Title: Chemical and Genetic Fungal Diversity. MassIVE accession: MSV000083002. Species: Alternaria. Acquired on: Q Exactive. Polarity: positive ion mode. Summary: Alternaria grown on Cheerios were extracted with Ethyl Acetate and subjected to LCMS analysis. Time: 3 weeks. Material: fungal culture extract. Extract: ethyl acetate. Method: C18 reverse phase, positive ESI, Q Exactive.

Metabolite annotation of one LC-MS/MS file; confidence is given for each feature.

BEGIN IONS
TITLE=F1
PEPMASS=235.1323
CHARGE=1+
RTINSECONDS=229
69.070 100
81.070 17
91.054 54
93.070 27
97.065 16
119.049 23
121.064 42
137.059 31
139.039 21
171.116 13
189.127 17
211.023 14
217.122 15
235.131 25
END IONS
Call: Composition C14H19O3+; not identified further. Confidence 1.00.
Peak formulas, by exact mass: 235.131 C14H19O3+ (precursor) | 217.122 C14H17O2+ (H2O lost) | 189.127 C13H17O+ (CH2O2 lost) | 171.116 C13H15+ (CH2O2 + H2O lost) | 139.039 C7H7O3+ (C7H12 lost) | 137.059 C8H9O2+ (C6H10O lost) | 121.064 C8H9O+ | 119.049 C8H7O+ | 97.065 C6H9O+ | 93.070 C7H9+ | 91.054 C7H7+ | 81.070 C6H9+ | 69.070 C5H9+

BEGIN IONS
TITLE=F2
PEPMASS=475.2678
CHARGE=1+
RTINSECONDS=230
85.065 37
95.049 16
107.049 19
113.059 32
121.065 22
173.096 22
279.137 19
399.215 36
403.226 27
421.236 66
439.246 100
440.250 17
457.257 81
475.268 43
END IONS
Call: Composition C27H39O7+; not identified further. Confidence 0.99.
Peak formulas, by exact mass: 475.268 C27H39O7+ (precursor) | 457.257 C27H37O6+ (H2O lost) | 439.246 C27H35O5+ (2 H2O lost) | 421.236 C27H33O4+ (3 H2O lost) | 403.226 C27H31O3+ (H8O4 lost) | 399.215 C24H31O5+ (C3H8O2 lost) | 173.096 C12H13O+ | 121.065 C8H9O+ | 113.059 C6H9O2+ | 107.049 C7H7O+ | 95.049 C6H7O+ | 85.065 C5H9O+

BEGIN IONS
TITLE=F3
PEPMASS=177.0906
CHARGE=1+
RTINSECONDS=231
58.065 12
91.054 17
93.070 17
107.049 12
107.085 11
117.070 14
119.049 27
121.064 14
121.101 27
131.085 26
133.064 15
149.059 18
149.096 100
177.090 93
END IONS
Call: Composition C11H13O2+; not identified further. Confidence 1.00.
Peak formulas, by exact mass: 177.090 C11H13O2+ (precursor) | 149.096 C10H13O+ (CO lost) | 149.059 C9H9O2+ (C2H4 lost) | 133.064 C9H9O+ (C2H4O lost) | 131.085 C10H11+ (CH2O2 lost) | 121.064 C8H9O+ (C3H4O lost) | 119.049 C8H7O+ (C3H6O lost) | 117.070 C9H9+ (C2H4O2 lost) | 107.085 C8H11+ (C3H2O2 lost) | 107.049 C7H7O+ (C4H6O lost) | 93.070 C7H9+ (C4H4O2 lost) | 91.054 C7H7+ (C4H6O2 lost)

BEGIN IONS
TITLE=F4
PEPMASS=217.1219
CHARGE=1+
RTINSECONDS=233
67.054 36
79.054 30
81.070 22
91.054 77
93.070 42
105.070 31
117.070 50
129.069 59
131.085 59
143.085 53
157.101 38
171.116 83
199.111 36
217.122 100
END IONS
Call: Composition C14H17O2+; not identified further. Confidence 1.00.
Peak formulas, by exact mass: 217.122 C14H17O2+ (precursor) | 199.111 C14H15O+ (H2O lost) | 171.116 C13H15+ (CH2O2 lost) | 157.101 C12H13+ (C2H4O2 lost) | 143.085 C11H11+ (C3H6O2 lost) | 131.085 C10H11+ (C4H6O2 lost) | 129.069 C10H9+ (C4H8O2 lost) | 117.070 C9H9+ | 105.070 C8H9+ | 93.070 C7H9+ | 91.054 C7H7+ | 81.070 C6H9+ | 79.054 C6H7+ | 67.054 C5H7+

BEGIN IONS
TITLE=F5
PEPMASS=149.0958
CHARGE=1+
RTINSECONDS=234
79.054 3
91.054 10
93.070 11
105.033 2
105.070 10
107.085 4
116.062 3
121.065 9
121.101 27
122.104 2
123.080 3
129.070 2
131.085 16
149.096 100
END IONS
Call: Composition C10H13O+; not identified further. Confidence 1.00. Co-elutes with F3, which gives this ion as a fragment: possibly formed in the source.
Peak formulas, by exact mass: 149.096 C10H13O+ (precursor) | 131.085 C10H11+ (H2O lost) | 123.080 C8H11O+ (C2H2 lost) | 121.065 C8H9O+ (C2H4 lost) | 116.062 C9H8+• | 107.085 C8H11+ (C2H2O lost) | 105.070 C8H9+ (C2H4O lost) | 105.033 C7H5O+ (C3H8 lost) | 93.070 C7H9+ (C3H4O lost) | 91.054 C7H7+ (C3H6O lost) | 79.054 C6H7+ (C4H6O lost)

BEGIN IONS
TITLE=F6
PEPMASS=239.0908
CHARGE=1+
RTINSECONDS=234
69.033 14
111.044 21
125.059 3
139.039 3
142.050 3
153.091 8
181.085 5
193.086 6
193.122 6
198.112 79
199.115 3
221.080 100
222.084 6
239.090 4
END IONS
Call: C12H15O5+; most likely C12H14O5 as [M+H]+. No structure assigned. Confidence 0.97.
Possible structures for C12H14O5 [M+H]+ (probability): Radicinol, CC=Cc1cc2c(c(=O)o1)C(O)C(O)C(C)O2 20% | CC=Cc1cc2c(c(=O)o1)C(O)C(C(C)O)O2 13% | none of these 67%
Peak formulas, by exact mass: 239.090 C12H15O5+ (precursor) | 221.080 C12H13O4+ (H2O lost) | 193.086 C11H13O3+ (CH2O2 lost) | 181.085 C10H13O3+ (C2H2O2 lost) | 153.091 C9H13O2+ (C3H2O3 lost) | 111.044 C6H7O2+ | 69.033 C4H5O+

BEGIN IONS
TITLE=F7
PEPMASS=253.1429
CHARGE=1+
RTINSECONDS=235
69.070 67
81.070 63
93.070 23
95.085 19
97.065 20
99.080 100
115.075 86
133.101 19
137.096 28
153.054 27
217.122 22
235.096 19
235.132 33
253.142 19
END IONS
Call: Composition C14H21O4+; not identified further. Confidence 1.00.
Peak formulas, by exact mass: 253.142 C14H21O4+ (precursor) | 235.132 C14H19O3+ (H2O lost) | 217.122 C14H17O2+ (2 H2O lost) | 153.054 C8H9O3+ | 137.096 C9H13O+ | 115.075 C6H11O2+ | 99.080 C6H11O+ | 97.065 C6H9O+ | 95.085 C7H11+ | 93.070 C7H9+ | 81.070 C6H9+ | 69.070 C5H9+

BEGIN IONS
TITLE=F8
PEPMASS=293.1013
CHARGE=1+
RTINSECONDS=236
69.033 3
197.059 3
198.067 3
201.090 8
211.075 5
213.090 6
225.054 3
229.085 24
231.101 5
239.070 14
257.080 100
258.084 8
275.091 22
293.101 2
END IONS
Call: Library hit: Altenuene; C15H16O6; [M+H]+; COc1cc(O)c2c(c1)C1=CC(O)C(O)CC1(C)OC2=O.
Peak formulas, by exact mass: 293.101 C15H17O6+ (precursor) | 275.091 C15H15O5+ (H2O lost) | 257.080 C15H13O4+ (2 H2O lost) | 239.070 C15H11O3+ (3 H2O lost) | 231.101 C14H15O3+ (CH2O3 lost) | 229.085 C14H13O3+ (CH2O2 + H2O lost) | 225.054 C14H9O3+ (CH8O3 lost) | 213.090 C14H13O2+ (CH4O4 lost) | 211.075 C14H11O2+ (CH6O4 lost) | 201.090 C13H13O2+ (C2H4O4 lost) | 197.059 C13H9O2+ (C2H8O4 lost) | 69.033 C4H5O+

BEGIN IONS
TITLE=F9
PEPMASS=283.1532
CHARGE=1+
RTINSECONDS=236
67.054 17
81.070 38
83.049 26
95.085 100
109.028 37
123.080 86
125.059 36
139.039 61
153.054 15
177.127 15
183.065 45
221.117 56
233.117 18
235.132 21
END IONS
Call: Composition C15H23O5+; not identified further. Confidence 1.00.
Peak formulas, by exact mass: 235.132 C14H19O3+ (CH4O2 lost) | 233.117 C14H17O3+ (CH6O2 lost) | 221.117 C13H17O3+ (C2H6O2 lost) | 183.065 C9H11O4+ | 177.127 C12H17O+ | 153.054 C8H9O3+ | 139.039 C7H7O3+ | 125.059 C7H9O2+ | 123.080 C8H11O+ | 109.028 C6H5O2+ | 95.085 C7H11+ | 83.049 C5H7O+ | 81.070 C6H9+ | 67.054 C5H7+

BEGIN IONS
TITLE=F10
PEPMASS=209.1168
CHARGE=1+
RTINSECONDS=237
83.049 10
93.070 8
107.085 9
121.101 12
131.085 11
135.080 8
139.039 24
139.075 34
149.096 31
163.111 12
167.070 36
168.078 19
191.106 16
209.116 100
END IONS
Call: Precursor ion composition C12H17O3+; no structure assigned.
Peak formulas, by exact mass: 209.116 C12H17O3+ (precursor) | 191.106 C12H15O2+ (H2O lost) | 168.078 C9H12O3+• | 167.070 C9H11O3+ (C3H6 lost) | 163.111 C11H15O+ (CH2O2 lost) | 149.096 C10H13O+ (C2H4O2 lost) | 139.075 C8H11O2+ (C4H6O lost) | 139.039 C7H7O3+ (C5H10 lost) | 135.080 C9H11O+ (C3H6O2 lost) | 131.085 C10H11+ (C2H6O3 lost) | 107.085 C8H11+ | 93.070 C7H9+ | 83.049 C5H7O+

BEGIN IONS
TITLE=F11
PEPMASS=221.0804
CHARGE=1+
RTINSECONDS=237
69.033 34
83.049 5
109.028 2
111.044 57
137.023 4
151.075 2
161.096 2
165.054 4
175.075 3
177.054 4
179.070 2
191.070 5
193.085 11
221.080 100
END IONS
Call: Composition C12H13O4+; not identified further. Confidence 0.99. May be an in-source fragment of F6.
Peak formulas, by exact mass: 221.080 C12H13O4+ (precursor) | 193.085 C11H13O3+ (CO lost) | 191.070 C11H11O3+ (CH2O lost) | 177.054 C10H9O3+ (C2H4O lost) | 175.075 C11H11O2+ (CH2O2 lost) | 165.054 C9H9O3+ (C3H4O lost) | 137.023 C7H5O3+ (C5H8O lost) | 111.044 C6H7O2+ | 83.049 C5H7O+ | 69.033 C4H5O+

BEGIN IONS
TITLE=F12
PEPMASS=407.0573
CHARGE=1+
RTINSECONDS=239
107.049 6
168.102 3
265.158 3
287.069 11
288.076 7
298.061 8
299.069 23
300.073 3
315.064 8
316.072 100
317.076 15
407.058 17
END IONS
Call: Not annotated.

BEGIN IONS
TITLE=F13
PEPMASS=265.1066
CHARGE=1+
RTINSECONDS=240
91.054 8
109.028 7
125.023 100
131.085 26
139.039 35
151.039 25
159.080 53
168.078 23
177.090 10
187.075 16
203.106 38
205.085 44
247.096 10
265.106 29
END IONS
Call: Composition C14H17O5+; not identified further. Confidence 0.98.
Peak formulas, by exact mass: 265.106 C14H17O5+ (precursor) | 247.096 C14H15O4+ (H2O lost) | 205.085 C12H13O3+ (C2H4O2 lost) | 203.106 C13H15O2+ (CH2O3 lost) | 187.075 C12H11O2+ (C2H6O3 lost) | 177.090 C11H13O2+ (C3H4O3 lost) | 168.078 C9H12O3+• | 159.080 C11H11O+ | 151.039 C8H7O3+ | 139.039 C7H7O3+ | 131.085 C10H11+ | 125.023 C6H5O3+ | 109.028 C6H5O2+ | 91.054 C7H7+

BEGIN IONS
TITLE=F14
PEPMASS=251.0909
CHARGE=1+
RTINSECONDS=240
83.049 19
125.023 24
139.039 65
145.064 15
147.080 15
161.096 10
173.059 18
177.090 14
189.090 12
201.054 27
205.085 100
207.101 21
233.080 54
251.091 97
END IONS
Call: Composition C13H15O5+; not identified further. Confidence 1.00.
Peak formulas, by exact mass: 251.091 C13H15O5+ (precursor) | 233.080 C13H13O4+ (H2O lost) | 207.101 C12H15O3+ (CO2 lost) | 205.085 C12H13O3+ (CH2O2 lost) | 201.054 C12H9O3+ (CH6O2 lost) | 189.090 C12H13O2+ (CH2O3 lost) | 177.090 C11H13O2+ (C2H2O3 lost) | 173.059 C11H9O2+ (C2H6O3 lost) | 161.096 C11H13O+ (C2H2O4 lost) | 147.080 C10H11O+ | 145.064 C10H9O+ | 139.039 C7H7O3+ | 125.023 C6H5O3+ | 83.049 C5H7O+

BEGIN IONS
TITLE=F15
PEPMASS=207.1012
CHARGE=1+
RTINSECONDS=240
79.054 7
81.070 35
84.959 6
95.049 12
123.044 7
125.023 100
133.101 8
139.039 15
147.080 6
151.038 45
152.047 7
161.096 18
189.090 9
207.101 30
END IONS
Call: Composition C12H15O3+; not identified further. Possibly formed in the source. Confidence 1.00.
Peak formulas, by exact mass: 207.101 C12H15O3+ (precursor) | 189.090 C12H13O2+ (H2O lost) | 161.096 C11H13O+ (CH2O2 lost) | 151.038 C8H7O3+ (C4H8 lost) | 147.080 C10H11O+ (C2H4O2 lost) | 139.039 C7H7O3+ (C5H8 lost) | 125.023 C6H5O3+ (C6H10 lost) | 123.044 C7H7O2+ (C5H8O lost) | 95.049 C6H7O+ | 81.070 C6H9+ | 79.054 C6H7+

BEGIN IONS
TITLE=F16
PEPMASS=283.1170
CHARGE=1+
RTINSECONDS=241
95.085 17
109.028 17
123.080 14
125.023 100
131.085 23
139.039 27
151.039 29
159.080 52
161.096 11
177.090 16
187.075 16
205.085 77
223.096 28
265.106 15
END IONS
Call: C14H19O6+; most likely C14H18O6 as [M+H]+. No structure assigned. Confidence 0.84.
Peak formulas, by exact mass: 265.106 C14H17O5+ (H2O lost) | 223.096 C12H15O4+ (C2H4O2 lost) | 205.085 C12H13O3+ (C2H6O3 lost) | 187.075 C12H11O2+ (C2H8O4 lost) | 177.090 C11H13O2+ | 161.096 C11H13O+ | 159.080 C11H11O+ | 151.039 C8H7O3+ | 139.039 C7H7O3+ | 131.085 C10H11+ | 125.023 C6H5O3+ | 123.080 C8H11O+ | 109.028 C6H5O2+ | 95.085 C7H11+

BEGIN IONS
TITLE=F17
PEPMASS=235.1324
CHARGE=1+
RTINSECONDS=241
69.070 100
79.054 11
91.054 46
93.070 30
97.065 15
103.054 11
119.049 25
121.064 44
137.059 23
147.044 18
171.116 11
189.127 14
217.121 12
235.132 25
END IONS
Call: Composition C14H19O3+; not identified further. Confidence 1.00.
Peak formulas, by exact mass: 235.132 C14H19O3+ (precursor) | 217.121 C14H17O2+ (H2O lost) | 189.127 C13H17O+ (CH2O2 lost) | 171.116 C13H15+ (CH2O2 + H2O lost) | 147.044 C9H7O2+ (C5H12O lost) | 137.059 C8H9O2+ (C6H10O lost) | 121.064 C8H9O+ | 119.049 C8H7O+ | 103.054 C8H7+ | 97.065 C6H9O+ | 93.070 C7H9+ | 91.054 C7H7+ | 79.054 C6H7+ | 69.070 C5H9+

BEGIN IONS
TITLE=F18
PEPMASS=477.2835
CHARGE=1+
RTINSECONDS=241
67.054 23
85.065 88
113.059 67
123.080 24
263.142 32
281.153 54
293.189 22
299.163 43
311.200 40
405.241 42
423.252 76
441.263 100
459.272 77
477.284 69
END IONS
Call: Composition C27H41O7+; not identified further. Confidence 0.95.
Peak formulas, by exact mass: 477.284 C27H41O7+ (precursor) | 459.272 C27H39O6+ (H2O lost) | 441.263 C27H37O5+ (2 H2O lost) | 423.252 C27H35O4+ (3 H2O lost) | 405.241 C27H33O3+ (H8O4 lost) | 311.200 C21H27O2+ | 299.163 C19H23O3+ | 123.080 C8H11O+ | 113.059 C6H9O2+ | 85.065 C5H9O+ | 67.054 C5H7+

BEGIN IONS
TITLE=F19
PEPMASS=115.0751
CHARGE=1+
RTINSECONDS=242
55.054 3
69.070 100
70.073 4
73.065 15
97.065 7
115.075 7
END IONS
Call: C6H11O2+; most likely C6H10O2 as [M+H]+. No structure assigned. Confidence 0.96.
Peak formulas, by exact mass: 115.075 C6H11O2+ (precursor) | 97.065 C6H9O+ (H2O lost) | 73.065 C4H9O+ (C2H2O lost) | 69.070 C5H9+ (CH2O2 lost)

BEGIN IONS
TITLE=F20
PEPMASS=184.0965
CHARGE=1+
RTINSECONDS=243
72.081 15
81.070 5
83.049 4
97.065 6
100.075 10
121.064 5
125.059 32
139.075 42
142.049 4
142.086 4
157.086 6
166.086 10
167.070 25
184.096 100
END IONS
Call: C9H14NO3+; most likely C9H13NO3 as [M+H]+. No structure assigned. Confidence 0.85.
Possible structures for C9H13NO3 [M+H]+ (probability): 3-Aipta, CC(=O)C1=C(O)C(C(C)C)NC1=O 25% | 5-ethyl-3-(1-hydroxyethylidene)piperidine-2,4-dione, CCC1CNC(=O)C(=C(C)O)C1=O 9% | none of these 66%
Peak formulas, by exact mass: 184.096 C9H14NO3+ (precursor) | 167.070 C9H11O3+ (NH3 lost) | 166.086 C9H12NO2+ (H2O lost) | 157.086 C8H13O3+ (HCN lost) | 142.086 C7H12NO2+ (C2H2O lost) | 142.049 C6H8NO3+ (C3H6 lost) | 139.075 C8H11O2+ (CH3NO lost) | 125.059 C7H9O2+ (C2H5NO lost) | 121.064 C8H9O+ (CH5NO2 lost) | 100.075 C5H10NO+ (C4H4O2 lost) | 97.065 C6H9O+ (C3H5NO2 lost) | 83.049 C5H7O+ | 81.070 C6H9+ | 72.081 C4H10N+

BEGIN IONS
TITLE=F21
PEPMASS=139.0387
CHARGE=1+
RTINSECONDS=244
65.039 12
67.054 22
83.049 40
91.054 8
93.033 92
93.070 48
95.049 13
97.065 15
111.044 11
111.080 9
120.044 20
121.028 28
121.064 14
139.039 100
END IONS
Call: Composition C7H7O3+; not identified further. Possibly formed in the source. Confidence 1.00.
Peak formulas, by exact mass: 139.039 C7H7O3+ (precursor) | 121.028 C7H5O2+ (H2O lost) | 111.044 C6H7O2+ (CO lost) | 95.049 C6H7O+ (CO2 lost) | 93.033 C6H5O+ (CH2O2 lost) | 83.049 C5H7O+ (C2O2 lost) | 67.054 C5H7+ (C2O3 lost) | 65.039 C5H5+ (C2H2O3 lost)

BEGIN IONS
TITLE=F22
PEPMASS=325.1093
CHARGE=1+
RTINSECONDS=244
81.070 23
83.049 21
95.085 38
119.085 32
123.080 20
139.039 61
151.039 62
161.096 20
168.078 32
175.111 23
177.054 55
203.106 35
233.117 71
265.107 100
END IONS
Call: Best ion formula, uncertain: C16H21O5S+. Confidence 0.81.
Peak formulas, by exact mass: 265.107 C14H17O5+ (C2H4S lost) | 233.117 C14H17O3+ (C2H4O2S lost) | 203.106 C13H15O2+ | 177.054 C10H9O3+ | 175.111 C12H15O+ | 168.078 C9H12O3+• | 161.096 C11H13O+ | 151.039 C8H7O3+ | 139.039 C7H7O3+ | 123.080 C8H11O+ | 119.085 C9H11+ | 95.085 C7H11+ | 83.049 C5H7O+ | 81.070 C6H9+

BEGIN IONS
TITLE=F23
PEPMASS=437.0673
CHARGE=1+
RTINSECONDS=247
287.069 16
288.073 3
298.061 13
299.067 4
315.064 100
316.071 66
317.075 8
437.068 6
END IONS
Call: No confident match or formula.

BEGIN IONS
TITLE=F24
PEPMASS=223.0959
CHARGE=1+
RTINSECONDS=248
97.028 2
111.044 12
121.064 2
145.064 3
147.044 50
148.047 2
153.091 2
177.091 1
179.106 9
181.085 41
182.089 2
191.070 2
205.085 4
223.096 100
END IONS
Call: Composition C12H15O4+; not identified further. Confidence 1.00.
Peak formulas, by exact mass: 223.096 C12H15O4+ (precursor) | 205.085 C12H13O3+ (H2O lost) | 181.085 C10H13O3+ (C2H2O lost) | 179.106 C11H15O2+ (CO2 lost) | 147.044 C9H7O2+ (C3H8O2 lost) | 145.064 C10H9O+ (C2H6O3 lost) | 121.064 C8H9O+ | 111.044 C6H7O2+

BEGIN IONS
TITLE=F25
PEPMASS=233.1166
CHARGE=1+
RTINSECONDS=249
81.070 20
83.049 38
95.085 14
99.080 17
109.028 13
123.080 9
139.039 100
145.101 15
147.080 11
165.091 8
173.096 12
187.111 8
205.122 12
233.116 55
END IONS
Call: Composition C14H17O3+; not identified further. Confidence 1.00.
Peak formulas, by exact mass: 233.116 C14H17O3+ (precursor) | 205.122 C13H17O2+ (CO lost) | 187.111 C13H15O+ (CH2O2 lost) | 173.096 C12H13O+ (C2H4O2 lost) | 165.091 C10H13O2+ (C4H4O lost) | 147.080 C10H11O+ (C4H6O2 lost) | 145.101 C11H13+ (C3H4O3 lost) | 139.039 C7H7O3+ (C7H10 lost) | 123.080 C8H11O+ | 109.028 C6H5O2+ | 99.080 C6H11O+ | 95.085 C7H11+ | 83.049 C5H7O+ | 81.070 C6H9+

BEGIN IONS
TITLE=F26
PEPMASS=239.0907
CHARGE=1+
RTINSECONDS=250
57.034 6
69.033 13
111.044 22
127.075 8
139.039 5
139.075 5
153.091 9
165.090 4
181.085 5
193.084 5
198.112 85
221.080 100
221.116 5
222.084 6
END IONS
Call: C12H15O5+; most likely C12H14O5 as [M+H]+. No structure assigned. Confidence 0.97.
Possible structures for C12H14O5 [M+H]+ (probability): Radicinol, CC=Cc1cc2c(c(=O)o1)C(O)C(O)C(C)O2 20% | CC=Cc1cc2c(c(=O)o1)C(O)C(C(C)O)O2 13% | none of these 67%
Peak formulas, by exact mass: 221.080 C12H13O4+ (H2O lost) | 193.084 C11H13O3+ (CH2O2 lost) | 181.085 C10H13O3+ (C2H2O2 lost) | 165.090 C10H13O2+ (C2H2O3 lost) | 153.091 C9H13O2+ (C3H2O3 lost) | 139.075 C8H11O2+ | 139.039 C7H7O3+ | 127.075 C7H11O2+ | 111.044 C6H7O2+ | 69.033 C4H5O+ | 57.034 C3H5O+

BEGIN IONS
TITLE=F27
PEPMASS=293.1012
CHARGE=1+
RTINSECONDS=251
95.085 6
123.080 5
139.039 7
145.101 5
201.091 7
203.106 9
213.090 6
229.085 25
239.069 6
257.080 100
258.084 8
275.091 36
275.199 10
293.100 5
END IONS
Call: Formula C15H16O6, ion [M+H]+. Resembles Altenuene (COc1cc(O)c2c(c1)C1=CC(O)C(O)CC1(C)OC2=O) but not peak for peak; possibly an isomer.
Peak formulas, by exact mass: 293.100 C15H17O6+ (precursor) | 275.091 C15H15O5+ (H2O lost) | 257.080 C15H13O4+ (2 H2O lost) | 239.069 C15H11O3+ (3 H2O lost) | 229.085 C14H13O3+ (CH2O2 + H2O lost) | 213.090 C14H13O2+ (CH4O4 lost) | 203.106 C13H15O2+ (C2H2O4 lost) | 201.091 C13H13O2+ (C2H4O4 lost)

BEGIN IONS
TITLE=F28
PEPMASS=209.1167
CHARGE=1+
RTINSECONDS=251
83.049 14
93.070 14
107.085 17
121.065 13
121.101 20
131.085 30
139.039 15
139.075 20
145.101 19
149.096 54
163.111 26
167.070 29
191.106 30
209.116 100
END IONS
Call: Composition C12H17O3+; not identified further. Confidence 1.00.
Peak formulas, by exact mass: 209.116 C12H17O3+ (precursor) | 191.106 C12H15O2+ (H2O lost) | 167.070 C9H11O3+ (C3H6 lost) | 163.111 C11H15O+ (CH2O2 lost) | 149.096 C10H13O+ (C2H4O2 lost) | 145.101 C11H13+ (CH2O2 + H2O lost) | 139.075 C8H11O2+ (C4H6O lost) | 139.039 C7H7O3+ (C5H10 lost) | 131.085 C10H11+ (C2H6O3 lost) | 121.065 C8H9O+ (C4H8O2 lost) | 107.085 C8H11+ | 93.070 C7H9+ | 83.049 C5H7O+

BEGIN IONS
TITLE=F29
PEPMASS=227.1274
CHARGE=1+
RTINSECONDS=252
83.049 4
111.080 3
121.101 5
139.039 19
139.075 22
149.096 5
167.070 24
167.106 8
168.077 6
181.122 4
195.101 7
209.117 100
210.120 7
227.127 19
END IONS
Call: C12H19O4+; most likely C12H18O4 as [M+H]+. No structure assigned. Likely class: Pyrans. Confidence 1.00.
Possible structures for C12H18O4 [M+H]+ (probability): Scopupyrone, COc1cc(C(C)CC(C)O)oc(=O)c1C 31% | none of these 69%
Peak formulas, by exact mass: 227.127 C12H19O4+ (precursor) | 209.117 C12H17O3+ (H2O lost) | 195.101 C11H15O3+ (CH4O lost) | 167.106 C10H15O2+ (C2H4O2 lost) | 167.070 C9H11O3+ (C3H8O lost) | 149.096 C10H13O+ (C2H6O3 lost) | 139.075 C8H11O2+ (C4H8O2 lost) | 139.039 C7H7O3+ (C5H12O lost) | 83.049 C5H7O+

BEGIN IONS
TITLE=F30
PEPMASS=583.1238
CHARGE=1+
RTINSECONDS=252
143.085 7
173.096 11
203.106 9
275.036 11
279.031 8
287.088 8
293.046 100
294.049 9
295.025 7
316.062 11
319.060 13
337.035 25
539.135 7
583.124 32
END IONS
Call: Not annotated.
